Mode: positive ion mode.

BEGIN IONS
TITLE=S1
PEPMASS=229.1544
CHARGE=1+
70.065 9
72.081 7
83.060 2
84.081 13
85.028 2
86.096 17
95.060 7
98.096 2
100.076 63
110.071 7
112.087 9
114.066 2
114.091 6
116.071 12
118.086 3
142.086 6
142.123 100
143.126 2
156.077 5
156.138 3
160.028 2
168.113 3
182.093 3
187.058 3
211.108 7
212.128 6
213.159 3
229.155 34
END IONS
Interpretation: Ion formula C11H21N2O3+; adduct and structure open. Estimated probability 0.98. It comes off at 0.3 min.
Fragment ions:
- 70.065: C4H8N+
- 72.081: C4H10N+
- 84.081: C5H10N+
- 86.096: C5H12N+
- 95.060: C5H7N2+
- 100.076: C5H10NO+
- 114.091: C6H12NO+
- 116.071: C5H10NO2+
- 142.086: C7H12NO2+ (C4H9NO lost)
- 142.123: C8H16NO+ (C3H5NO2 lost)
- 212.128: C11H18NO3+ (NH3 lost)
- 229.155: C11H21N2O3+ (precursor)

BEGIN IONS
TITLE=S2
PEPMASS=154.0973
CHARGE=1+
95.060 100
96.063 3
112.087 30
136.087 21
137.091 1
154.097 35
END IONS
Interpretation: Ion formula C7H12N3O+; adduct and structure open. Estimated probability 1.00. It comes off at 0.3 min.
Fragment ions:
- 95.060: C5H7N2+ (C2H5NO lost)
- 112.087: C5H10N3+ (C2H2O lost)
- 136.087: C7H10N3+ (H2O lost)
- 154.097: C7H12N3O+ (precursor)

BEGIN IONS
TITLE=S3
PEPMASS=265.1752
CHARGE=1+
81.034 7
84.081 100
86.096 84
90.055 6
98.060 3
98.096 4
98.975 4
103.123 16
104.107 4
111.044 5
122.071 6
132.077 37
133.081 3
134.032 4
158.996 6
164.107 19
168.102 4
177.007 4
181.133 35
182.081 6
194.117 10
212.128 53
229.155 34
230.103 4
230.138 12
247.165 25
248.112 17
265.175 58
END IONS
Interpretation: Ion C11H25N2O5+, likely [M+H]+ of C11H24N2O5; structure open. Likely class: Organooxygen compounds. Estimated probability 0.97. It comes off at 0.3 min.
Structure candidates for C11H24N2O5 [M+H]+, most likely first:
- NCCCCCNCC(=O)C(O)C(O)C(O)CO (in silico): 13%
- NCCCCCNC(C=O)C(O)C(O)C(O)CO (in silico): 3%
- other: 84%
Fragment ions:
- 81.034: C5H5O+
- 84.081: C5H10N+
- 86.096: C5H12N+
- 90.055: C3H8NO2+
- 98.096: C6H12N+
- 103.123: C5H15N2+
- 111.044: C6H7O2+
- 164.107: C10H14NO+
- 168.102: C9H14NO2+ (C2H11NO3 lost)
- 181.133: C10H17N2O+ (CH8O4 lost)
- 194.117: C11H16NO2+ (H9NO3 lost)
- 212.128: C11H18NO3+ (2 H2O + NH3 lost)
- 229.155: C11H21N2O3+ (2 H2O lost)
- 230.138: C11H20NO4+ (H2O + NH3 lost)
- 247.165: C11H23N2O4+ (H2O lost)
- 265.175: C11H25N2O5+ (precursor)

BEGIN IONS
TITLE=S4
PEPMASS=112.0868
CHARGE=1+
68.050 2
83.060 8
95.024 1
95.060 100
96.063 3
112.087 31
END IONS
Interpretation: Ion formula C5H10N3+; adduct and structure open. Likely class: Organonitrogen compounds. May be an in-source fragment. Estimated probability 1.00. It comes off at 0.3 min.
Fragment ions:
- 83.060: C4H7N2+ (CH3N lost)
- 95.060: C5H7N2+ (NH3 lost)
- 112.087: C5H10N3+ (precursor)

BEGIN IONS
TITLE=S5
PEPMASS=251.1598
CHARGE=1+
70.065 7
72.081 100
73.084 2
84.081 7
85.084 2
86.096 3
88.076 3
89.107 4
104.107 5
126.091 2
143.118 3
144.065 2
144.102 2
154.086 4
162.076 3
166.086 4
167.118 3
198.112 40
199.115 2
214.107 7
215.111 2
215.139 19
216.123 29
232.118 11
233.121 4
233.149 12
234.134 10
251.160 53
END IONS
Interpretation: Ion C10H23N2O5+, likely [M+H]+ of C10H22N2O5; structure open. Estimated probability 0.98. It comes off at 0.3 min.
Structure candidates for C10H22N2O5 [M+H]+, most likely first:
- NCCCCNCC(=O)C(O)C(O)C(O)CO (in silico): 5%
- NCCCCNC1C(O)OC(CO)C(O)C1O (in silico): 4%
- NCCCCNCC1(O)OC(CO)C(O)C1O (in silico): 4%
- NCCCCNC(C=O)C(O)C(O)C(O)CO (in silico): 3%
- other: 84%
Fragment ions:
- 70.065: C4H8N+
- 72.081: C4H10N+
- 84.081: C5H10N+
- 104.107: C5H14NO+
- 166.086: C9H12NO2+ (CH11NO3 lost)
- 198.112: C10H16NO3+ (2 H2O + NH3 lost)
- 215.139: C10H19N2O3+ (2 H2O lost)
- 216.123: C10H18NO4+ (H2O + NH3 lost)
- 233.149: C10H21N2O4+ (H2O lost)
- 234.134: C10H20NO5+ (NH3 lost)
- 251.160: C10H23N2O5+ (precursor)

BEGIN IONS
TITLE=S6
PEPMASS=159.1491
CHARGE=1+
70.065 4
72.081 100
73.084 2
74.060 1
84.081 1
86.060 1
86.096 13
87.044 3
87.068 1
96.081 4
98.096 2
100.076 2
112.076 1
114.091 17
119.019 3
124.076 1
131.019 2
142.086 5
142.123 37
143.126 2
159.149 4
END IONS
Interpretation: Ion C8H19N2O+, likely [M+H]+ of C8H18N2O; structure open. Estimated probability 0.94. It comes off at 0.3 min.
Structure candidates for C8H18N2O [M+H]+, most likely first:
- C3:0 Cadaverine, CCC(=O)NCCCCCN: 23%
- other: 77%
Fragment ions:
- 70.065: C4H8N+ (C4H11NO lost)
- 72.081: C4H10N+ (C4H9NO lost)
- 86.096: C5H12N+ (C3H7NO lost)
- 114.091: C6H12NO+ (C2H7N lost)
- 142.123: C8H16NO+ (NH3 lost)
- 159.149: C8H19N2O+ (precursor)

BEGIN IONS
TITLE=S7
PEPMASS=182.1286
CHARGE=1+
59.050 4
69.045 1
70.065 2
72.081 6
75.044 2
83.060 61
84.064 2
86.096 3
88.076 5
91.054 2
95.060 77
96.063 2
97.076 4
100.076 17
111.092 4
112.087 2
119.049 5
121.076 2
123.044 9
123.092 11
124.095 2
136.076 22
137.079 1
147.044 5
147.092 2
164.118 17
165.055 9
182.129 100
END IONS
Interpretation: Ion C9H16N3O+, likely [M+H]+ of C9H15N3O; structure open. Estimated probability 0.99. It comes off at 0.3 min.
Fragment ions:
- 59.050: C3H7O+
- 72.081: C4H10N+
- 83.060: C4H7N2+ (C5H9NO lost)
- 88.076: C4H10NO+ (C5H6N2 lost)
- 95.060: C5H7N2+ (C4H9NO lost)
- 97.076: C5H9N2+ (C4H7NO lost)
- 100.076: C5H10NO+ (C4H6N2 lost)
- 111.092: C6H11N2+ (C3H5NO lost)
- 123.092: C7H11N2+ (C2H5NO lost)
- 136.076: C8H10NO+ (CH6N2 lost)
- 164.118: C9H14N3+ (H2O lost)
- 182.129: C9H16N3O+ (precursor)

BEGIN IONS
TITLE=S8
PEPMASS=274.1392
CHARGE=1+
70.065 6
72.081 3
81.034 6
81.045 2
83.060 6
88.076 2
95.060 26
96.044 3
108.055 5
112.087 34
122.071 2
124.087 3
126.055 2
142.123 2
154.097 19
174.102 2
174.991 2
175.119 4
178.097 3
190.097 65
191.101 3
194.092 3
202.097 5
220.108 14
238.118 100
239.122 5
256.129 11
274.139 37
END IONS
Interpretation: Ion C11H20N3O5+, likely [M+H]+ of C11H19N3O5; structure open. Estimated probability 0.99. It comes off at 0.3 min.
Structure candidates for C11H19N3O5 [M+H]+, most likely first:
- O=CC(NCCc1c[nH]cn1)C(O)C(O)C(O)CO (in silico): 8%
- O=C(CNCCc1cnc[nH]1)C(O)C(O)C(O)CO (in silico): 5%
- other: 87%
Fragment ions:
- 70.065: C4H8N+
- 81.034: C5H5O+
- 83.060: C4H7N2+
- 95.060: C5H7N2+
- 108.055: C5H6N3+
- 112.087: C5H10N3+
- 154.097: C7H12N3O+
- 190.097: C10H12N3O+ (CH8O4 lost)
- 202.097: C11H12N3O+ (H8O4 lost)
- 220.108: C11H14N3O2+ (3 H2O lost)
- 238.118: C11H16N3O3+ (2 H2O lost)
- 256.129: C11H18N3O4+ (H2O lost)
- 274.139: C11H20N3O5+ (precursor)

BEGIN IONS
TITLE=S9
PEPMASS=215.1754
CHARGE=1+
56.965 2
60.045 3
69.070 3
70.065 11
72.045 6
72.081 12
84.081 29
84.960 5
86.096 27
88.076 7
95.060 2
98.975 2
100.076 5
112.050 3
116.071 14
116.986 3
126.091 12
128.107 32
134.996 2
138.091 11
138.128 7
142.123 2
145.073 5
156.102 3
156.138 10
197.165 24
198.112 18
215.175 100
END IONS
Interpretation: Ion C11H23N2O2+, likely [M+H]+ of C11H22N2O2; structure open. Likely class: Carboxylic acids and derivatives. Estimated probability 0.94. It comes off at 0.3 min.
Structure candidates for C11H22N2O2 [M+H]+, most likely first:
- CCCC(=O)NCCCCCNC(C)=O (in silico): 9%
- CC(=O)NCCCCCNC(C)C(C)=O (in silico): 3%
- other: 88%
Fragment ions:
- 60.045: C2H6NO+
- 69.070: C5H9+
- 70.065: C4H8N+
- 72.045: C3H6NO+
- 72.081: C4H10N+
- 84.081: C5H10N+
- 86.096: C5H12N+
- 88.076: C4H10NO+
- 95.060: C5H7N2+
- 100.076: C5H10NO+
- 116.071: C5H10NO2+ (C6H13N lost)
- 126.091: C7H12NO+ (C4H11NO lost)
- 128.107: C7H14NO+ (C4H9NO lost)
- 138.091: C8H12NO+ (C3H11NO lost)
- 138.128: C9H16N+ (C2H7NO2 lost)
- 142.123: C8H16NO+ (C3H7NO lost)
- 156.102: C8H14NO2+ (C3H9N lost)
- 156.138: C9H18NO+ (C2H5NO lost)
- 197.165: C11H21N2O+ (H2O lost)
- 215.175: C11H23N2O2+ (precursor)

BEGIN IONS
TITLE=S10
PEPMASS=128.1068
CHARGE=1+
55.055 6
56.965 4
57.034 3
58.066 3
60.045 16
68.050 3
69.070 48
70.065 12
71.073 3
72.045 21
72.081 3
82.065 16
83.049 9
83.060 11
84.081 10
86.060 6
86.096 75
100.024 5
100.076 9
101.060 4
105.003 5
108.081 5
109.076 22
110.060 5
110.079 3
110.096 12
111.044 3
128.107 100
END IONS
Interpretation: Ion formula C7H14NO+; adduct and structure open. May be an in-source fragment. Estimated probability 0.97. It comes off at 0.3 min.
Fragment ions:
- 55.055: C4H7+ (C3H7NO lost)
- 58.066: C3H8N+ (C4H6O lost)
- 60.045: C2H6NO+ (C5H8 lost)
- 68.050: C4H6N+ (C3H8O lost)
- 69.070: C5H9+ (C2H5NO lost)
- 70.065: C4H8N+ (C3H6O lost)
- 72.045: C3H6NO+ (C4H8 lost)
- 72.081: C4H10N+ (C3H4O lost)
- 82.065: C5H8N+ (C2H6O lost)
- 83.049: C5H7O+ (C2H7N lost)
- 84.081: C5H10N+ (C2H4O lost)
- 86.060: C4H8NO+ (C3H6 lost)
- 86.096: C5H12N+ (C2H2O lost)
- 100.076: C5H10NO+ (C2H4 lost)
- 110.096: C7H12N+ (H2O lost)
- 128.107: C7H14NO+ (precursor)

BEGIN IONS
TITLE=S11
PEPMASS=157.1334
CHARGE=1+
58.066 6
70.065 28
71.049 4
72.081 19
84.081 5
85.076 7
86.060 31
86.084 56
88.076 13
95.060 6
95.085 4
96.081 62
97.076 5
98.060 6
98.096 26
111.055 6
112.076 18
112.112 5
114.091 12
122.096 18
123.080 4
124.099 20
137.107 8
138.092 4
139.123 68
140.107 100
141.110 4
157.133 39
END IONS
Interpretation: Ion C8H17N2O+, likely [M+H]+ of C8H16N2O; structure open. Estimated probability 0.79. It comes off at 0.3 min.
Fragment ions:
- 58.066: C3H8N+ (C5H9NO lost)
- 70.065: C4H8N+ (C4H9NO lost)
- 71.049: C4H7O+ (C4H10N2 lost)
- 72.081: C4H10N+ (C4H7NO lost)
- 84.081: C5H10N+ (C3H7NO lost)
- 85.076: C4H9N2+ (C4H8O lost)
- 86.060: C4H8NO+ (C4H9N lost)
- 88.076: C4H10NO+ (C4H7N lost)
- 95.060: C5H7N2+ (C3H10O lost)
- 96.081: C6H10N+ (C2H7NO lost)
- 97.076: C5H9N2+ (C3H8O lost)
- 98.060: C5H8NO+ (C3H9N lost)
- 98.096: C6H12N+ (C2H5NO lost)
- 112.076: C6H10NO+ (C2H7N lost)
- 112.112: C7H14N+ (CH3NO lost)
- 114.091: C6H12NO+ (C2H5N lost)
- 122.096: C8H12N+ (H2O + NH3 lost)
- 139.123: C8H15N2+ (H2O lost)
- 140.107: C8H14NO+ (NH3 lost)
- 157.133: C8H17N2O+ (precursor)

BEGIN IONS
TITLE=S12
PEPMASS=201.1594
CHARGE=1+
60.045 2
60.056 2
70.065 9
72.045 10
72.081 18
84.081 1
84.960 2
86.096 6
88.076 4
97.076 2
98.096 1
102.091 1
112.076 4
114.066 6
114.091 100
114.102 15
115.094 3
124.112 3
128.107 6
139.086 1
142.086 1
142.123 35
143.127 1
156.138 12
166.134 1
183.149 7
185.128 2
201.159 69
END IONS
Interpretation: Ion C10H21N2O2+, likely [M+H]+ of C10H20N2O2; structure open. Estimated probability 0.94. It comes off at 0.3 min.
Fragment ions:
- 70.065: C4H8N+
- 72.045: C3H6NO+
- 72.081: C4H10N+
- 86.096: C5H12N+
- 114.091: C6H12NO+ (C4H9NO lost)
- 128.107: C7H14NO+ (C3H7NO lost)
- 142.123: C8H16NO+ (C2H5NO lost)
- 156.138: C9H18NO+ (CH3NO lost)
- 183.149: C10H19N2O+ (H2O lost)
- 201.159: C10H21N2O2+ (precursor)

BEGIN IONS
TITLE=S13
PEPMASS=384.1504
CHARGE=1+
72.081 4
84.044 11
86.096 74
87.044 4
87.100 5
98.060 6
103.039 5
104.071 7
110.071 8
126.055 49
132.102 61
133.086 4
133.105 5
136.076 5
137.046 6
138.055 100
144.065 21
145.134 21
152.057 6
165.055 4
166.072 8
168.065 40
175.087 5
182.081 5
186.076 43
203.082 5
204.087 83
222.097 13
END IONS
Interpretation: Gal.beta.1-4GlcNAc, CC(=O)NC1C(O)OC(CO)C(OC2OC(CO)C(O)C(O)C2O)C1O or a close isomer (C14H25NO11, [M+H]+). Estimated probability 0.94. It comes off at 0.4 min.
Structure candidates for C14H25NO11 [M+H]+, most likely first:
- Gal.beta.1-4GlcNAc, CC(=O)NC1C(O)OC(CO)C(OC2OC(CO)C(O)C(O)C2O)C1O: 26%
- Glycan Lacto-N-biose, CC(=O)NC1C(O)OC(CO)C(O)C1OC1OC(CO)C(O)C(O)C1O: 14%
- beta-Galp-(1->6)-GlcNAcp, CC(=O)NC1C(O)OC(COC2OC(CO)C(O)C(O)C2O)C(O)C1O: 7%
- beta-GalpNAc-(1->2)-Galp, CC(=O)NC1C(OC2C(O)OC(CO)C(O)C2O)OC(CO)C(O)C1O: 3%
- other: 50%
Fragment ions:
- 72.081: C4H10N+
- 84.044: C4H6NO+
- 86.096: C5H12N+
- 98.060: C5H8NO+
- 103.039: C4H7O3+
- 104.071: C4H10NO2+
- 126.055: C6H8NO2+
- 132.102: C6H14NO2+
- 136.076: C8H10NO+
- 138.055: C7H8NO2+
- 144.065: C6H10NO3+
- 165.055: C9H9O3+
- 168.065: C8H10NO3+
- 182.081: C9H12NO3+
- 186.076: C8H12NO4+
- 204.087: C8H14NO5+
- 222.097: C8H16NO6+

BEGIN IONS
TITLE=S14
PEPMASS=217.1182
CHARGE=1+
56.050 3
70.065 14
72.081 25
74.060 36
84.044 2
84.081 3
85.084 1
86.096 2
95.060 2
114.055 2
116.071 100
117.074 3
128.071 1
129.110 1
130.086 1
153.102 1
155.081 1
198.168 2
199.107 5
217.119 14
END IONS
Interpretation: Neutral formula C9H16N2O4 ([M+H]+); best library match H-thr-pro-oh, SMILES CC(O)C(N)C(=O)N1CCCC1C(=O)O. It comes off at 0.4 min.
Fragment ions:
- 56.050: C3H6N+
- 70.065: C4H8N+ pyrrolinium (proline/pyrrolidine immonium)
- 72.081: C4H10N+
- 74.060: C3H8NO+
- 84.044: C4H6NO+
- 84.081: C5H10N+
- 86.096: C5H12N+
- 114.055: C5H8NO2+
- 116.071: C5H10NO2+
- 128.071: C6H10NO2+ (C3H7NO2 lost)
- 130.086: C6H12NO2+ (C3H5NO2 lost)
- 153.102: C8H13N2O+ (CH2O2 + H2O lost)
- 155.081: C7H11N2O2+ (C2H6O2 lost)
- 199.107: C9H15N2O3+ (H2O lost)
- 217.119: C9H17N2O4+ (precursor)

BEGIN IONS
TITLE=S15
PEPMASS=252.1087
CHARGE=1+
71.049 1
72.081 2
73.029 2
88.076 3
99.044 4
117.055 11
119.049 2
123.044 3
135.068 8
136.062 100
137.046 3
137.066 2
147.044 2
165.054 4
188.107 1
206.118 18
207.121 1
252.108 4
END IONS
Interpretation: [M+H]+ of C10H13N5O3. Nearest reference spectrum Deoxyadenosine, Nc1ncnc2c1ncn2C1CC(O)C(CO)O1; the fit is partial, so an isomer is as likely. It comes off at 0.4 min.
Fragment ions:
- 71.049: C4H7O+
- 73.029: C3H5O2+
- 99.044: C5H7O2+
- 117.055: C5H9O3+
- 136.062: C5H6N5+
- 252.108: C10H14N5O3+ (precursor)

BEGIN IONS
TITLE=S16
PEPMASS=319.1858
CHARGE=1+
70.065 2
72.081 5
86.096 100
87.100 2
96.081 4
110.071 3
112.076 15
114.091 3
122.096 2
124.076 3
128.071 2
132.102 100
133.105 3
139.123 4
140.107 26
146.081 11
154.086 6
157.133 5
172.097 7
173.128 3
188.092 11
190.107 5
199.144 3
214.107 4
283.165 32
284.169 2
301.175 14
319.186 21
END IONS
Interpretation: Ion C14H27N2O6+, likely [M+H]+ of C14H26N2O6; structure open. Estimated probability 0.84. It comes off at 0.4 min.
Fragment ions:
- 72.081: C4H10N+
- 86.096: C5H12N+
- 112.076: C6H10NO+
- 132.102: C6H14NO2+
- 139.123: C8H15N2+
- 140.107: C8H14NO+
- 146.081: C6H12NO3+
- 154.086: C8H12NO2+
- 157.133: C8H17N2O+
- 172.097: C8H14NO3+
- 188.092: C8H14NO4+
- 190.107: C8H16NO4+
- 283.165: C14H23N2O4+ (2 H2O lost)
- 301.175: C14H25N2O5+ (H2O lost)
- 319.186: C14H27N2O6+ (precursor)

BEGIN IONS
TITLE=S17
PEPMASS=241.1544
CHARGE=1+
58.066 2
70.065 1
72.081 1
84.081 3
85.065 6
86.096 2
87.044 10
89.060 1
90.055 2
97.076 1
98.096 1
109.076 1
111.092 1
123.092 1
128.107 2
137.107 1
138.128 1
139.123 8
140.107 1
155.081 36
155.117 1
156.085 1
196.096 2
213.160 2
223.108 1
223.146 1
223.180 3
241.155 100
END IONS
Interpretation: Ion formula C12H21N2O3+; adduct and structure open. Estimated probability 0.98. It comes off at 0.4 min.
Fragment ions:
- 58.066: C3H8N+
- 84.081: C5H10N+
- 85.065: C5H9O+
- 86.096: C5H12N+
- 87.044: C4H7O2+
- 90.055: C3H8NO2+
- 128.107: C7H14NO+
- 139.123: C8H15N2+
- 155.081: C7H11N2O2+ (C5H10O lost)
- 196.096: C10H14NO3+ (C2H7N lost)
- 213.160: C11H21N2O2+ (CO lost)
- 241.155: C12H21N2O3+ (precursor)

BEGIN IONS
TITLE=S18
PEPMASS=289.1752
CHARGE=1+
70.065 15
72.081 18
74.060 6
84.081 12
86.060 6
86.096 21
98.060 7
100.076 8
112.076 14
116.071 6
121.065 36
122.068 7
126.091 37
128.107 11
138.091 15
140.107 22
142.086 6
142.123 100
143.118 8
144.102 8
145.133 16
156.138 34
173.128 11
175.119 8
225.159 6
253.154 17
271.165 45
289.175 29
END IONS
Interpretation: Tentative composition C13H25N2O5+. Estimated probability 0.83. It comes off at 0.4 min.
Fragment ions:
- 70.065: C4H8N+
- 72.081: C4H10N+
- 74.060: C3H8NO+
- 84.081: C5H10N+
- 86.060: C4H8NO+
- 86.096: C5H12N+
- 98.060: C5H8NO+
- 100.076: C5H10NO+
- 112.076: C6H10NO+
- 116.071: C5H10NO2+
- 121.065: C8H9O+
- 126.091: C7H12NO+
- 128.107: C7H14NO+
- 138.091: C8H12NO+
- 140.107: C8H14NO+
- 142.086: C7H12NO2+
- 142.123: C8H16NO+
- 143.118: C7H15N2O+
- 144.102: C7H14NO2+
- 145.133: C7H17N2O+
- 156.138: C9H18NO+
- 173.128: C8H17N2O2+
- 225.159: C12H21N2O2+ (CH2O2 + H2O lost)
- 253.154: C13H21N2O3+ (2 H2O lost)
- 271.165: C13H23N2O4+ (H2O lost)
- 289.175: C13H25N2O5+ (precursor)

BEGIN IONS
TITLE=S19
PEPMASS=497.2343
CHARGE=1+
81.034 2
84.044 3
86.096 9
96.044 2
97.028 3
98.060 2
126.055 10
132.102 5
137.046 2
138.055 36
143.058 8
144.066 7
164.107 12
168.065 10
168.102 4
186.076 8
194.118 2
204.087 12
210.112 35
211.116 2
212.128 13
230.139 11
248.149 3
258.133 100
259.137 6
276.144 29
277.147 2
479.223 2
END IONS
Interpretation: Ion C20H37N2O12+, likely [M+H]+ of C20H36N2O12; structure open. Likely class: Organooxygen compounds. Estimated probability 0.97. It comes off at 0.4 min.
Fragment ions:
- 86.096: C5H12N+
- 126.055: C6H8NO2+
- 132.102: C6H14NO2+
- 138.055: C7H8NO2+
- 144.066: C6H10NO3+
- 164.107: C10H14NO+
- 168.065: C8H10NO3+
- 168.102: C9H14NO2+
- 186.076: C8H12NO4+
- 204.087: C8H14NO5+
- 210.112: C11H16NO3+
- 212.128: C11H18NO3+
- 230.139: C11H20NO4+
- 258.133: C12H20NO5+
- 276.144: C12H22NO6+

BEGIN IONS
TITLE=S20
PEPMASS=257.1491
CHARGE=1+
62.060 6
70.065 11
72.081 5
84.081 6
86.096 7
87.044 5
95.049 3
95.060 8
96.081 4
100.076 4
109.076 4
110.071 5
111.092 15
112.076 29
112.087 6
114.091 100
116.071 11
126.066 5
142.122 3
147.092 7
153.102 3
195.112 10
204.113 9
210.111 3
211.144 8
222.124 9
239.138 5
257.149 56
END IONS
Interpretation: Ion C12H21N2O4+, likely [M+H]+ of C12H20N2O4; structure open. Estimated probability 0.93. It comes off at 0.4 min.
Fragment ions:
- 62.060: C2H8NO+
- 70.065: C4H8N+
- 72.081: C4H10N+
- 84.081: C5H10N+
- 86.096: C5H12N+
- 87.044: C4H7O2+
- 95.060: C5H7N2+
- 111.092: C6H11N2+
- 112.076: C6H10NO+
- 114.091: C6H12NO+
- 116.071: C5H10NO2+
- 147.092: C9H11N2+
- 195.112: C10H15N2O2+ (C2H6O2 lost)
- 211.144: C11H19N2O2+ (CH2O2 lost)
- 257.149: C12H21N2O4+ (precursor)

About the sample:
Organism: Homo sapiens
Instrument: Q Exactive
Study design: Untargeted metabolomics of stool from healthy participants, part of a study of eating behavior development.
Run details: material: stool; clinical group: healthy; method: C18 RP-UHPLC, Q Exactive, positive mode; extract: ethanol-water (9:1)
Title: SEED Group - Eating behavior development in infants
Tags: Metabolomics
